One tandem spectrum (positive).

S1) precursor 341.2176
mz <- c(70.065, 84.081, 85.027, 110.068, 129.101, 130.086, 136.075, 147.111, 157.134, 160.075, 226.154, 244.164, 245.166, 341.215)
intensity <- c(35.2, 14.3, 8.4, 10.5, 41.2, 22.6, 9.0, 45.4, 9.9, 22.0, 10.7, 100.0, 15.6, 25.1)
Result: C16H28N4O4, [M+H]+: prolylprolyllysine or an isomer (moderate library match). NCCCCC(NC(=O)C1CCCN1C(=O)C1CCCN1)C(=O)O. Observed at 0.4 min.
Annotated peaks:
341.215 C16H29N4O4+ precursor
244.164 C11H22N3O3+ loss of C5H7NO
226.154 C11H20N3O2+
157.134 C8H17N2O+
147.111 C6H15N2O2+
136.075 C8H10NO+
130.086 C6H12NO2+
84.081 C5H10N+
70.065 C4H8N+

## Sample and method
Organism or sample type: Mus musculus
Mass spectrometer: impact
Study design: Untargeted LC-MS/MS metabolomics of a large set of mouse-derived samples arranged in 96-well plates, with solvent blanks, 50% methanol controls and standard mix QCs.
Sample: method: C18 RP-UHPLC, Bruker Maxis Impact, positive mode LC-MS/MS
Tags: GNPS, Metabolomics, mus musculus
Repository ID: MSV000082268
